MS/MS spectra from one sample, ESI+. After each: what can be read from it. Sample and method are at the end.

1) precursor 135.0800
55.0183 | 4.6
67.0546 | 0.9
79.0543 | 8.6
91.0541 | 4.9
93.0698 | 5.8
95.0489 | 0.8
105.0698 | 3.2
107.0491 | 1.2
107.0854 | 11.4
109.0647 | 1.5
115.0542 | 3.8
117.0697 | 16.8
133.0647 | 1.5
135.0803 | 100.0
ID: Ion formula C9H11O+; adduct and structure open. May be an in-source fragment. (p = 1.00). Retention time: 310 s.
Fragment ions: 55.0183 C3H3O+ loss of C6H8; 67.0546 C5H7+ loss of C4H4O; 79.0543 C6H7+ loss of C3H4O; 91.0541 C7H7+ loss of C2H4O; 93.0698 C7H9+ loss of C2H2O; 95.0489 C6H7O+ loss of C3H4; 105.0698 C8H9+ loss of CH2O; 107.0491 C7H7O+ loss of C2H4; 107.0854 C8H11+ loss of CO; 109.0647 C7H9O+ loss of C2H2; 117.0697 C9H9+ loss of H2O; 135.0803 precursor

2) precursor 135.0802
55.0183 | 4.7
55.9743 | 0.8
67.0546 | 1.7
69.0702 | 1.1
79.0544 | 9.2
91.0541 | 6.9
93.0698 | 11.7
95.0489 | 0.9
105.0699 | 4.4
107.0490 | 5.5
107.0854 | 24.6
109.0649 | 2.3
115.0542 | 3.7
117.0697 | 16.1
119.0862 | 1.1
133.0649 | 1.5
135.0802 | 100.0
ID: Ion formula C9H11O+; adduct and structure open. (p = 1.00). Retention time: 286 s.
Fragment ions: 55.0183 C3H3O+ loss of C6H8; 67.0546 C5H7+ loss of C4H4O; 69.0702 C5H9+ loss of C4H2O; 79.0544 C6H7+ loss of C3H4O; 91.0541 C7H7+ loss of C2H4O; 93.0698 C7H9+ loss of C2H2O; 105.0699 C8H9+ loss of CH2O; 107.0490 C7H7O+ loss of C2H4; 107.0854 C8H11+ loss of CO; 109.0649 C7H9O+ loss of C2H2; 117.0697 C9H9+ loss of H2O; 135.0802 precursor

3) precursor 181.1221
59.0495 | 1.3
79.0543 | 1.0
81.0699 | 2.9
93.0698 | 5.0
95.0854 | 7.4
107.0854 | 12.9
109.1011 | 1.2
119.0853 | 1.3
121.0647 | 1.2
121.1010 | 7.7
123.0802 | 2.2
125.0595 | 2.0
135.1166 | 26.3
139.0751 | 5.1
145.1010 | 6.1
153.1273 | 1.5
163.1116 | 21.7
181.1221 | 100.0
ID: Level 2: Dihydroactinidiolide | C11H16O2 | [M+H]+ | CC1(C)CCCC2(C)OC(=O)C=C12. Belongs to Benzofurans. Retention time: 265 s.
Fragment ions: 59.0495 C3H7O+ loss of C8H10O; 79.0543 C6H7+ loss of C5H10O2; 81.0699 C6H9+ loss of C5H8O2; 93.0698 C7H9+ loss of C4H8O2; 95.0854 C7H11+ loss of C4H6O2; 107.0854 C8H11+ loss of C3H6O2; 109.1011 C8H13+ loss of C3H4O2; 119.0853 C9H11+ loss of C2H6O2; 121.0647 C8H9O+ loss of C3H8O; 123.0802 C8H11O+ loss of C3H6O; 125.0595 C7H9O2+ loss of C4H8; 139.0751 C8H11O2+ loss of C3H6; 145.1010 C11H13+ loss of 2 H2O; 153.1273 C10H17O+ loss of CO; 163.1116 C11H15O+ loss of H2O; 181.1221 precursor

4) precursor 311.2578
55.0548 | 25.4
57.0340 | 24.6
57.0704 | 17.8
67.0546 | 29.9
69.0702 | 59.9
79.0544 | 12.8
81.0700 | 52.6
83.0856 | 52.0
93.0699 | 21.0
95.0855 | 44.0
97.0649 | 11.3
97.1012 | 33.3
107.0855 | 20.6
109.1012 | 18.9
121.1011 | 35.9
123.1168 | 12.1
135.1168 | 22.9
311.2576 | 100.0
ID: Ion formula C19H35O3+; adduct and structure open. Likely class: Glycerolipids. (p = 1.00). Retention time: 346 s.
Fragment ions: 55.0548 C4H7+; 57.0340 C3H5O+; 57.0704 C4H9+; 67.0546 C5H7+; 69.0702 C5H9+; 79.0544 C6H7+; 81.0700 C6H9+; 83.0856 C6H11+; 93.0699 C7H9+; 95.0855 C7H11+; 97.0649 C6H9O+; 97.1012 C7H13+; 107.0855 C8H11+; 109.1012 C8H13+; 311.2576 precursor

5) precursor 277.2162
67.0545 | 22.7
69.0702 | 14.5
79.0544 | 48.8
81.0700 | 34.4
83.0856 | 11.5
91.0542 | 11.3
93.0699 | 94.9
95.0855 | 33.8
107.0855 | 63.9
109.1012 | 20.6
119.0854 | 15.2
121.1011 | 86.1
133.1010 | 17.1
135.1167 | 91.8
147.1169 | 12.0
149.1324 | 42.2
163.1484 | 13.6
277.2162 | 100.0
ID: Ion formula C18H29O2+; adduct and structure open. (p = 1.00). Retention time: 364 s.
Fragment ions: 67.0545 C5H7+; 69.0702 C5H9+; 79.0544 C6H7+ loss of C12H22O2; 81.0700 C6H9+ loss of C12H20O2; 83.0856 C6H11+ loss of C12H18O2; 91.0542 C7H7+ loss of C11H22O2; 93.0699 C7H9+ loss of C11H20O2; 95.0855 C7H11+ loss of C11H18O2; 107.0855 C8H11+ loss of C10H18O2; 109.1012 C8H13+ loss of C10H16O2; 119.0854 C9H11+ loss of C9H18O2; 147.1169 C11H15+ loss of C7H14O2; 149.1324 C11H17+ loss of C7H12O2; 163.1484 C12H19+ loss of C6H10O2; 277.2162 precursor

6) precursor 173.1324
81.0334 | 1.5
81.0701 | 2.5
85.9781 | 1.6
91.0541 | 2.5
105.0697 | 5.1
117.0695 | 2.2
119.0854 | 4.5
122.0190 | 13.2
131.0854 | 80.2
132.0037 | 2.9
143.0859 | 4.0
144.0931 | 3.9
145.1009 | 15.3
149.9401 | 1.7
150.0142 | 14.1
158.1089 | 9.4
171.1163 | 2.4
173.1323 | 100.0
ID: Ion formula C13H17+; adduct and structure open. (p = 1.00). Retention time: 230 s.
Fragment ions: 105.0697 C8H9+ loss of C5H8; 119.0854 C9H11+ loss of C4H6; 131.0854 C10H11+ loss of C3H6; 143.0859 C11H11+ loss of C2H6; 145.1009 C11H13+ loss of C2H4; 158.1089 C12H14+•; 173.1323 precursor

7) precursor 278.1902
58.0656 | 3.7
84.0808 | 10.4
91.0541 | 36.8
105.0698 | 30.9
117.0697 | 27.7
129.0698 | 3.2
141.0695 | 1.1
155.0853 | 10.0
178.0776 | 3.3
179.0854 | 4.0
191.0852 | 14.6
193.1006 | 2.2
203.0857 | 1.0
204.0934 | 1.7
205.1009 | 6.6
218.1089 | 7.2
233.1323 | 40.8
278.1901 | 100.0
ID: [M+H]+ of Amitriptyline (C20H23N); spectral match. CN(C)CCC=C1c2ccccc2CCc2ccccc21. Compound class: Benzenoids / Dibenzocycloheptenes. Retention time: 266 s.
Fragment ions: 58.0656 C3H8N+ dimethyliminium; 84.0808 C5H10N+ loss of C15H14; 91.0541 C7H7+ benzyl/tropylium; 105.0698 C8H9+ loss of C12H15N; 117.0697 C9H9+ loss of C11H15N; 129.0698 C10H9+ loss of C10H15N; 141.0695 C11H9+ loss of C9H15N; 155.0853 C12H11+ loss of C8H13N; 179.0854 C14H11+ loss of C6H13N; 191.0852 C15H11+ loss of C5H13N; 193.1006 C15H13+ loss of C5H11N; 205.1009 C16H13+ (piece *C=C1c2ccccc2CCc2ccccc21); 218.1089 C17H14+•; 233.1323 C18H17+ loss of C2H7N; 278.1901 precursor

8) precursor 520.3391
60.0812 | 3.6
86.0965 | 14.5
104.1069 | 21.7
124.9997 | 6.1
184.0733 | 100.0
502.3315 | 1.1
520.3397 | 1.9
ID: Level 3: LPC 18:2 | C26H50NO7P | [M+H]+. Retention time: 363 s.
Fragment ions: 86.0965 C5H12N+; 104.1069 C5H14NO+; 124.9997 C2H6O4P+; 184.0733 C5H15NO4P+; 520.3397 precursor

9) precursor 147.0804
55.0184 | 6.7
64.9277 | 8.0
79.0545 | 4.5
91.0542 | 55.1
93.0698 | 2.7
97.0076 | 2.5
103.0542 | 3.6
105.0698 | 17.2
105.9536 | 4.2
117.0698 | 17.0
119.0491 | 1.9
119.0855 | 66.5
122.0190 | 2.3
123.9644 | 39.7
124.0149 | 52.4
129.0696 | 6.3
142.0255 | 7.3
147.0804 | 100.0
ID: Ion formula C10H11O+; adduct and structure open. (p = 1.00). Retention time: 347 s.
Fragment ions: 55.0184 C3H3O+ loss of C7H8; 79.0545 C6H7+ loss of C4H4O; 91.0542 C7H7+ loss of C3H4O; 103.0542 C8H7+ loss of C2H4O; 105.0698 C8H9+ loss of C2H2O; 117.0698 C9H9+ loss of CH2O; 119.0855 C9H11+ loss of CO; 129.0696 C10H9+ loss of H2O; 147.0804 precursor

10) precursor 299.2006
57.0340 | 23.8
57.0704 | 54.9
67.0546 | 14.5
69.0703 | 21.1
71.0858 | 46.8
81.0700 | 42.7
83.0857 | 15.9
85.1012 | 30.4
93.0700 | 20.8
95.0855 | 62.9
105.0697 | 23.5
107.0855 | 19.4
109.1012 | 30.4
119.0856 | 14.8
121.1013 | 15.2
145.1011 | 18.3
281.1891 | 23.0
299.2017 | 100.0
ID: Ion formula C20H27O2+; adduct and structure open. (p = 1.00). Retention time: 344 s.
Fragment ions: 57.0340 C3H5O+; 57.0704 C4H9+; 67.0546 C5H7+; 69.0703 C5H9+; 71.0858 C5H11+; 81.0700 C6H9+; 83.0857 C6H11+; 85.1012 C6H13+; 93.0700 C7H9+; 95.0855 C7H11+; 105.0697 C8H9+ loss of C12H18O2; 107.0855 C8H11+ loss of C12H16O2; 109.1012 C8H13+ loss of C12H14O2; 119.0856 C9H11+ loss of C11H16O2; 145.1011 C11H13+ loss of C9H14O2; 281.1891 C20H25O+ loss of H2O; 299.2017 precursor

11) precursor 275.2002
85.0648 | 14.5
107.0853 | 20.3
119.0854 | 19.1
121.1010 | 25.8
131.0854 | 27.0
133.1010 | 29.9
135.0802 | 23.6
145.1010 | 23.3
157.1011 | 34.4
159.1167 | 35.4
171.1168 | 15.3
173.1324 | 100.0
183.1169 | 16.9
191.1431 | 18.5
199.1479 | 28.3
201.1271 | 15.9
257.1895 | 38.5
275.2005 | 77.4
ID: Ion formula C18H27O2+; adduct and structure open. Likely class: Prenol lipids. (p = 1.00). Retention time: 319 s.
Fragment ions: 85.0648 C5H9O+ loss of C13H18O; 107.0853 C8H11+ loss of C10H16O2; 119.0854 C9H11+ loss of C9H16O2; 131.0854 C10H11+ loss of C8H16O2; 135.0802 C9H11O+ loss of C9H16O; 145.1010 C11H13+ loss of C7H14O2; 157.1011 C12H13+ loss of C6H14O2; 159.1167 C12H15+ loss of C6H12O2; 171.1168 C13H15+ loss of C5H12O2; 173.1324 C13H17+ loss of C5H10O2; 191.1431 C13H19O+ loss of C5H8O; 199.1479 C15H19+ loss of C3H8O2; 201.1271 C14H17O+ loss of C4H10O; 257.1895 C18H25O+ loss of H2O; 275.2005 precursor

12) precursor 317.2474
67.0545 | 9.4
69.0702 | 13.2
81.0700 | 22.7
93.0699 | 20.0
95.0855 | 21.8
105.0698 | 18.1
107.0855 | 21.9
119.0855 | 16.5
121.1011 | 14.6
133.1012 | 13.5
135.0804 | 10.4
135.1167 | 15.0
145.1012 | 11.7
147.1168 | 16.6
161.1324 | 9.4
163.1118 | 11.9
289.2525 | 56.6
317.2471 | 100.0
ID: Ion formula C21H33O2+; adduct and structure open. (p = 1.00). Retention time: 345 s.
Fragment ions: 67.0545 C5H7+; 69.0702 C5H9+; 81.0700 C6H9+; 93.0699 C7H9+; 95.0855 C7H11+; 105.0698 C8H9+; 107.0855 C8H11+; 119.0855 C9H11+ loss of C12H22O2; 135.0804 C9H11O+ loss of C12H22O; 145.1012 C11H13+ loss of C10H20O2; 147.1168 C11H15+ loss of C10H18O2; 161.1324 C12H17+ loss of C9H16O2; 163.1118 C11H15O+ loss of C10H18O; 289.2525 C20H33O+ loss of CO; 317.2471 precursor

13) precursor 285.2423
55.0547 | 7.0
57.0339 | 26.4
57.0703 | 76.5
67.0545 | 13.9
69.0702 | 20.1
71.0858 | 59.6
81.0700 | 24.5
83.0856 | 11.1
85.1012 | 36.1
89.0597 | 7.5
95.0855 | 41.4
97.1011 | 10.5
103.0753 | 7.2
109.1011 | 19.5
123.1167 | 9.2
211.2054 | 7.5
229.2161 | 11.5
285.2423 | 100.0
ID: Ion formula C17H33O3+; adduct and structure open. (p = 1.00). Retention time: 354 s.
Fragment ions: 55.0547 C4H7+; 57.0339 C3H5O+; 57.0703 C4H9+; 67.0545 C5H7+; 69.0702 C5H9+; 71.0858 C5H11+; 81.0700 C6H9+; 83.0856 C6H11+; 85.1012 C6H13+; 95.0855 C7H11+ loss of C10H22O3; 97.1011 C7H13+ loss of C10H20O3; 103.0753 C5H11O2+ loss of C12H22O; 109.1011 C8H13+ loss of C9H20O3; 211.2054 C14H27O+ loss of C3H6O2; 229.2161 C14H29O2+ loss of C3H4O; 285.2423 precursor

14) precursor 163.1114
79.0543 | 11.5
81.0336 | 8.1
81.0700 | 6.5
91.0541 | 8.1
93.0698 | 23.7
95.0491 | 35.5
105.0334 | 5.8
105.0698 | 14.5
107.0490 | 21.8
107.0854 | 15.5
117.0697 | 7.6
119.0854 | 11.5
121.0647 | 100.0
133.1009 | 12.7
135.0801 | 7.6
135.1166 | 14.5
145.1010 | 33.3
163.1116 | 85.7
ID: Ion formula C11H15O+; adduct and structure open. (p = 1.00). Retention time: 312 s.
Fragment ions: 79.0543 C6H7+ loss of C5H8O; 81.0336 C5H5O+ loss of C6H10; 81.0700 C6H9+ loss of C5H6O; 91.0541 C7H7+ loss of C4H8O; 93.0698 C7H9+ loss of C4H6O; 95.0491 C6H7O+ loss of C5H8; 105.0334 C7H5O+ loss of C4H10; 105.0698 C8H9+ loss of C3H6O; 107.0490 C7H7O+ loss of C4H8; 107.0854 C8H11+ loss of C3H4O; 117.0697 C9H9+ loss of C2H6O; 119.0854 C9H11+ loss of C2H4O; 121.0647 C8H9O+ loss of C3H6; 135.0801 C9H11O+ loss of C2H4; 145.1010 C11H13+ loss of H2O; 163.1116 precursor

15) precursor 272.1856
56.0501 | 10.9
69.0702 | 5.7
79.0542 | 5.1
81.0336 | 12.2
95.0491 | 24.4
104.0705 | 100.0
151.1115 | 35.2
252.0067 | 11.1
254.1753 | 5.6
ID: Likely formula C14H25NO4 ([M+H]+, ion C14H26NO4+). (p = 0.79). Retention time: 248 s.
Fragment ions: 56.0501 C3H6N+; 69.0702 C5H9+; 79.0542 C6H7+ loss of C8H19NO4; 81.0336 C5H5O+ loss of C9H21NO3; 95.0491 C6H7O+ loss of C8H19NO3; 104.0705 C4H10NO2+ loss of C10H16O2; 151.1115 C10H15O+ loss of C4H11NO3; 254.1753 C14H24NO3+ loss of H2O

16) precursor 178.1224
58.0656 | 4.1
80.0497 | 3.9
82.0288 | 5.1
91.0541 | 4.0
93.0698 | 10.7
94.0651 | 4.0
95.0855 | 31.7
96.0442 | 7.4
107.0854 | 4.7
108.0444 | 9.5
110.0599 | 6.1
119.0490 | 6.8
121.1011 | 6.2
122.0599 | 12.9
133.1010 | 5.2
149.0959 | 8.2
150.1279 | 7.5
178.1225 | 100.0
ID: Ion formula C11H16NO+; adduct and structure open. (p = 1.00). Retention time: 331 s.
Fragment ions: 58.0656 C3H8N+ loss of C8H8O; 80.0497 C5H6N+ loss of C6H10O; 82.0288 C4H4NO+ loss of C7H12; 91.0541 C7H7+ loss of C4H9NO; 93.0698 C7H9+ loss of C4H7NO; 94.0651 C6H8N+ loss of C5H8O; 95.0855 C7H11+ loss of C4H5NO; 96.0442 C5H6NO+ loss of C6H10; 107.0854 C8H11+ loss of C3H5NO; 108.0444 C6H6NO+ loss of C5H10; 110.0599 C6H8NO+ loss of C5H8; 119.0490 C8H7O+ loss of C3H9N; 122.0599 C7H8NO+ loss of C4H8; 149.0959 C10H13O+ loss of CH3N; 150.1279 C10H16N+ loss of CO; 178.1225 precursor

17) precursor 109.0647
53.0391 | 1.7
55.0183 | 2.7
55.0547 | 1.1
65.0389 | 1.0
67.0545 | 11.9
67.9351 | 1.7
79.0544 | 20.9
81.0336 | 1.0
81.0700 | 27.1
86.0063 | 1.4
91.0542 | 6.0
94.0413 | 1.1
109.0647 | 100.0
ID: Ion formula C7H9O+; adduct and structure open. (p = 1.00). Retention time: 230 s.
Fragment ions: 53.0391 C4H5+ loss of C3H4O; 55.0183 C3H3O+ loss of C4H6; 67.0545 C5H7+ loss of C2H2O; 79.0544 C6H7+ loss of CH2O; 81.0700 C6H9+ loss of CO; 91.0542 C7H7+ loss of H2O; 109.0647 precursor

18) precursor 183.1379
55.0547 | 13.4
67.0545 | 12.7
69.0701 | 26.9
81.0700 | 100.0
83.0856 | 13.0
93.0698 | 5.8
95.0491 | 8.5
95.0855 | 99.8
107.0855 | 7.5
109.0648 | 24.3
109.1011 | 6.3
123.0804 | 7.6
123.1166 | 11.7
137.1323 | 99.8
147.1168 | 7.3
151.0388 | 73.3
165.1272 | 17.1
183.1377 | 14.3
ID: Likely formula C11H18O2 ([M+H]+, ion C11H19O2+). (p = 0.83). Retention time: 240 s.
Fragment ions: 55.0547 C4H7+ loss of C7H12O2; 67.0545 C5H7+ loss of C6H12O2; 69.0701 C5H9+ loss of C6H10O2; 81.0700 C6H9+ loss of C5H10O2; 83.0856 C6H11+ loss of C5H8O2; 93.0698 C7H9+ loss of C4H10O2; 95.0491 C6H7O+ loss of C5H12O; 95.0855 C7H11+ loss of C4H8O2; 107.0855 C8H11+ loss of C3H8O2; 109.0648 C7H9O+ loss of C4H10O; 109.1011 C8H13+ loss of C3H6O2; 123.0804 C8H11O+ loss of C3H8O; 137.1323 C10H17+ loss of CH2O2; 147.1168 C11H15+ loss of 2 H2O; 165.1272 C11H17O+ loss of H2O; 183.1377 precursor

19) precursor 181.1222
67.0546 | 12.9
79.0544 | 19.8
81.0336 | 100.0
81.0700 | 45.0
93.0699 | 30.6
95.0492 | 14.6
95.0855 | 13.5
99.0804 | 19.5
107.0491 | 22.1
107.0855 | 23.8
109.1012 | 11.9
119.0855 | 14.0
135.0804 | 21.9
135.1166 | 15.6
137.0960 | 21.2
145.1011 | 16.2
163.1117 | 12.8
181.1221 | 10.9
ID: Ion formula C11H17O2+; adduct and structure open. (p = 1.00). Retention time: 343 s.
Fragment ions: 67.0546 C5H7+ loss of C6H10O2; 79.0544 C6H7+ loss of C5H10O2; 81.0336 C5H5O+ loss of C6H12O; 81.0700 C6H9+ loss of C5H8O2; 93.0699 C7H9+ loss of C4H8O2; 95.0492 C6H7O+ loss of C5H10O; 95.0855 C7H11+ loss of C4H6O2; 99.0804 C6H11O+ loss of C5H6O; 107.0491 C7H7O+ loss of C4H10O; 107.0855 C8H11+ loss of C3H6O2; 109.1012 C8H13+ loss of C3H4O2; 119.0855 C9H11+ loss of C2H6O2; 135.0804 C9H11O+ loss of C2H6O; 137.0960 C9H13O+ loss of C2H4O; 145.1011 C11H13+ loss of 2 H2O; 163.1117 C11H15O+ loss of H2O; 181.1221 precursor

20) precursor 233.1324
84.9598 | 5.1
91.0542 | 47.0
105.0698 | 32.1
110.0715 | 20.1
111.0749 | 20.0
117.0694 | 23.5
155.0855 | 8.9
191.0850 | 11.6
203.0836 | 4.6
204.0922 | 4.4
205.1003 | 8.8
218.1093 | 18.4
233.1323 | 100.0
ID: Ion formula C18H17+; adduct and structure open. (p = 1.00). Retention time: 267 s.
Fragment ions: 91.0542 C7H7+ loss of C11H10; 105.0698 C8H9+ loss of C10H8; 117.0694 C9H9+ loss of C9H8; 155.0855 C12H11+ loss of C6H6; 191.0850 C15H11+ loss of C3H6; 205.1003 C16H13+ loss of C2H4; 218.1093 C17H14+•; 233.1323 precursor

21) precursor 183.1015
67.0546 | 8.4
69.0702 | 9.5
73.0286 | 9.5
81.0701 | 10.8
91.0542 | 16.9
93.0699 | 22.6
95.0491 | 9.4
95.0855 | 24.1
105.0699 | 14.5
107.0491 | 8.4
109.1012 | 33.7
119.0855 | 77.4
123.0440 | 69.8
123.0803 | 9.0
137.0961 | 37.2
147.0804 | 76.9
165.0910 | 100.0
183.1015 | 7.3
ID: Ion formula C10H15O3+; adduct and structure open. (p = 1.00). Retention time: 347 s.
Fragment ions: 67.0546 C5H7+ loss of C5H8O3; 69.0702 C5H9+ loss of C5H6O3; 73.0286 C3H5O2+ loss of C7H10O; 81.0701 C6H9+ loss of C4H6O3; 91.0542 C7H7+ loss of C3H8O3; 93.0699 C7H9+ loss of C3H6O3; 95.0491 C6H7O+ loss of C4H8O2; 95.0855 C7H11+ loss of C3H4O3; 105.0699 C8H9+ loss of C2H6O3; 107.0491 C7H7O+ loss of C3H8O2; 109.1012 C8H13+ loss of C2H2O3; 119.0855 C9H11+ loss of CH2O2 + H2O; 123.0440 C7H7O2+ loss of C3H8O; 123.0803 C8H11O+ loss of C2H4O2; 137.0961 C9H13O+ loss of CH2O2; 147.0804 C10H11O+ loss of 2 H2O; 165.0910 C10H13O2+ loss of H2O; 183.1015 precursor

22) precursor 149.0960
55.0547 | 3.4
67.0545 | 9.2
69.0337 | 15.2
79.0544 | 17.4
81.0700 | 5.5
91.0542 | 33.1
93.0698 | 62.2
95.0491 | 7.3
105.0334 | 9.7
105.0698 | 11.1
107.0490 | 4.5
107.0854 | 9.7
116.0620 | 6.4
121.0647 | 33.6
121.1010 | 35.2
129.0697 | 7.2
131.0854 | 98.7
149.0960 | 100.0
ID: Ion formula C10H13O+; adduct and structure open. (p = 1.00). Retention time: 263 s.
Fragment ions: 67.0545 C5H7+ loss of C5H6O; 69.0337 C4H5O+ loss of C6H8; 79.0544 C6H7+ loss of C4H6O; 81.0700 C6H9+ loss of C4H4O; 91.0542 C7H7+ loss of C3H6O; 93.0698 C7H9+ loss of C3H4O; 95.0491 C6H7O+ loss of C4H6; 105.0334 C7H5O+ loss of C3H8; 105.0698 C8H9+ loss of C2H4O; 107.0490 C7H7O+ loss of C3H6; 107.0854 C8H11+ loss of C2H2O; 121.0647 C8H9O+ loss of C2H4; 131.0854 C10H11+ loss of H2O; 149.0960 precursor

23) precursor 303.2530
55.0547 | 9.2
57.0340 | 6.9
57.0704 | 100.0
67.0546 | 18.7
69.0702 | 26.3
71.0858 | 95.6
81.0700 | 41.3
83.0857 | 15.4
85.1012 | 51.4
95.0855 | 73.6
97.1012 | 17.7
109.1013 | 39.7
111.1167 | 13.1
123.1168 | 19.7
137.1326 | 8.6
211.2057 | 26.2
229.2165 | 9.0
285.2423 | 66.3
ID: [M+H]+ of MG 14:0, C17H34O4; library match, given at the level the spectrum supports. Retention time: 358 s.
Fragment ions: 55.0547 C4H7+; 57.0340 C3H5O+; 57.0704 C4H9+; 67.0546 C5H7+; 69.0702 C5H9+; 71.0858 C5H11+; 81.0700 C6H9+; 83.0857 C6H11+; 85.1012 C6H13+; 95.0855 C7H11+; 97.1012 C7H13+; 109.1013 C8H13+ loss of C9H22O4; 111.1167 C8H15+ loss of C9H20O4; 137.1326 C10H17+ loss of C7H18O4; 211.2057 C14H27O+ loss of C3H8O3; 229.2165 C14H29O2+ loss of C3H6O2; 285.2423 C17H33O3+ loss of H2O

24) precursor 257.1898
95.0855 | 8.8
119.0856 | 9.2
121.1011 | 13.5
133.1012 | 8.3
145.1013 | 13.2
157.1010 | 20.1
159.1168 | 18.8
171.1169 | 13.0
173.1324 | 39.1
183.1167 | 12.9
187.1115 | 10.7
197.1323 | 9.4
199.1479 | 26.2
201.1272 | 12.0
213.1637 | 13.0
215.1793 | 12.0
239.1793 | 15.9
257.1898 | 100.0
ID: Ion formula C18H25O+; adduct and structure open. Likely class: Prenol lipids. (p = 1.00). Retention time: 326 s.
Fragment ions: 95.0855 C7H11+ loss of C11H14O; 119.0856 C9H11+ loss of C9H14O; 145.1013 C11H13+ loss of C7H12O; 157.1010 C12H13+ loss of C6H12O; 159.1168 C12H15+ loss of C6H10O; 171.1169 C13H15+ loss of C5H10O; 173.1324 C13H17+ loss of C5H8O; 183.1167 C14H15+ loss of C4H10O; 187.1115 C13H15O+ loss of C5H10; 197.1323 C15H17+ loss of C3H8O; 199.1479 C15H19+ loss of C3H6O; 201.1272 C14H17O+ loss of C4H8; 213.1637 C16H21+ loss of C2H4O; 215.1793 C16H23+ loss of C2H2O; 239.1793 C18H23+ loss of H2O; 257.1898 precursor

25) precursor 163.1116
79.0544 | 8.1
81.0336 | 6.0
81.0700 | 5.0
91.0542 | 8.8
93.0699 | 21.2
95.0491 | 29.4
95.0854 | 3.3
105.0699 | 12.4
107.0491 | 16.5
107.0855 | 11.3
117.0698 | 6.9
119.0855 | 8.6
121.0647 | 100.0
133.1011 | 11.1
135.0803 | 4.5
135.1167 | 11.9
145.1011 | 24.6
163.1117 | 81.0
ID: Ion formula C11H15O+; adduct and structure open. (p = 1.00). Retention time: 335 s.
Fragment ions: 79.0544 C6H7+ loss of C5H8O; 81.0336 C5H5O+ loss of C6H10; 81.0700 C6H9+ loss of C5H6O; 91.0542 C7H7+ loss of C4H8O; 93.0699 C7H9+ loss of C4H6O; 95.0491 C6H7O+ loss of C5H8; 105.0699 C8H9+ loss of C3H6O; 107.0491 C7H7O+ loss of C4H8; 107.0855 C8H11+ loss of C3H4O; 117.0698 C9H9+ loss of C2H6O; 119.0855 C9H11+ loss of C2H4O; 121.0647 C8H9O+ loss of C3H6; 135.0803 C9H11O+ loss of C2H4; 145.1011 C11H13+ loss of H2O; 163.1117 precursor

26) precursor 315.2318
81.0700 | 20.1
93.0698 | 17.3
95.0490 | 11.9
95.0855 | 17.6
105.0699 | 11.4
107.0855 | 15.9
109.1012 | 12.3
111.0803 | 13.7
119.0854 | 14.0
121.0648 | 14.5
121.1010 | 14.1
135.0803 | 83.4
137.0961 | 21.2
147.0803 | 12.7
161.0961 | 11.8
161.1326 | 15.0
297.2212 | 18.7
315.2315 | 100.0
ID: Likely formula C21H30O2 ([M+H]+, ion C21H31O2+). (p = 0.71). Retention time: 322 s.
Fragment ions: 81.0700 C6H9+; 93.0698 C7H9+; 95.0490 C6H7O+; 95.0855 C7H11+; 105.0699 C8H9+; 107.0855 C8H11+; 109.1012 C8H13+; 111.0803 C7H11O+; 119.0854 C9H11+ loss of C12H20O2; 121.0648 C8H9O+ loss of C13H22O; 135.0803 C9H11O+ loss of C12H20O; 137.0961 C9H13O+ loss of C12H18O; 147.0803 C10H11O+ loss of C11H20O; 161.0961 C11H13O+ loss of C10H18O; 161.1326 C12H17+ loss of C9H14O2; 297.2212 C21H29O+ loss of H2O; 315.2315 precursor

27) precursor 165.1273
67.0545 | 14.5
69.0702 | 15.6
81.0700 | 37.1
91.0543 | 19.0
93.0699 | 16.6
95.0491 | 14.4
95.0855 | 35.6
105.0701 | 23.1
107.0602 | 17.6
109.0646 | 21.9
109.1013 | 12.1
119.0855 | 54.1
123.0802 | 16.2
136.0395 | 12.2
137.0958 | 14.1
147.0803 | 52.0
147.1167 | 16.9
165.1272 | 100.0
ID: Ion formula C11H17O+; adduct and structure open. (p = 1.00). Retention time: 242 s.
Fragment ions: 67.0545 C5H7+ loss of C6H10O; 69.0702 C5H9+ loss of C6H8O; 81.0700 C6H9+ loss of C5H8O; 91.0543 C7H7+ loss of C4H10O; 93.0699 C7H9+ loss of C4H8O; 95.0491 C6H7O+ loss of C5H10; 95.0855 C7H11+ loss of C4H6O; 105.0701 C8H9+ loss of C3H8O; 109.0646 C7H9O+ loss of C4H8; 109.1013 C8H13+ loss of C3H4O; 119.0855 C9H11+ loss of C2H6O; 123.0802 C8H11O+ loss of C3H6; 137.0958 C9H13O+ loss of C2H4; 147.1167 C11H15+ loss of H2O; 165.1272 precursor

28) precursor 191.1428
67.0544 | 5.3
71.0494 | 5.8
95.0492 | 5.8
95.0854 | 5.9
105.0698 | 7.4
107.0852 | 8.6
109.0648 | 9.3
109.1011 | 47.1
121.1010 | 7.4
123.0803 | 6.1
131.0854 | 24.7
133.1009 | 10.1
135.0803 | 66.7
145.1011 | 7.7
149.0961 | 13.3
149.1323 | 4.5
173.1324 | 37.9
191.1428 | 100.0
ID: Ion formula C13H19O+; adduct and structure open. (p = 1.00). Retention time: 231 s.
Fragment ions: 67.0544 C5H7+ loss of C8H12O; 71.0494 C4H7O+ loss of C9H12; 95.0492 C6H7O+ loss of C7H12; 95.0854 C7H11+ loss of C6H8O; 105.0698 C8H9+ loss of C5H10O; 107.0852 C8H11+ loss of C5H8O; 109.0648 C7H9O+ loss of C6H10; 109.1011 C8H13+ loss of C5H6O; 123.0803 C8H11O+ loss of C5H8; 131.0854 C10H11+ loss of C3H8O; 135.0803 C9H11O+ loss of C4H8; 145.1011 C11H13+ loss of C2H6O; 149.0961 C10H13O+ loss of C3H6; 149.1323 C11H17+ loss of C2H2O; 173.1324 C13H17+ loss of H2O; 191.1428 precursor

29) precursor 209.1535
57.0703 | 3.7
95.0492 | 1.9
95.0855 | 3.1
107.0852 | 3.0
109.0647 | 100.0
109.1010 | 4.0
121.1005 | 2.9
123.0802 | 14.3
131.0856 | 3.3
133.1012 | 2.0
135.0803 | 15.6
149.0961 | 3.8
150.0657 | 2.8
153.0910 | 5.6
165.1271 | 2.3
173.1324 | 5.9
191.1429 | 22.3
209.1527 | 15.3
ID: Likely formula C13H20O2 ([M+H]+, ion C13H21O2+). (p = 0.83). Retention time: 229 s.
Fragment ions: 109.0647 C7H9O+ loss of C6H12O; 123.0802 C8H11O+ loss of C5H10O; 135.0803 C9H11O+ loss of C4H10O; 153.0910 C9H13O2+ loss of C4H8; 173.1324 C13H17+ loss of 2 H2O; 191.1429 C13H19O+ loss of H2O; 209.1527 precursor

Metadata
Source given for the study: environmental samples
Instrument: Q Exactive
Method: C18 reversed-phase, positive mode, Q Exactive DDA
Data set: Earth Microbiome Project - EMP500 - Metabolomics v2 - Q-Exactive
Keywords: Earth Microbiome Project, Sequencing, Soil, Sediment, Animal, Water
MassIVE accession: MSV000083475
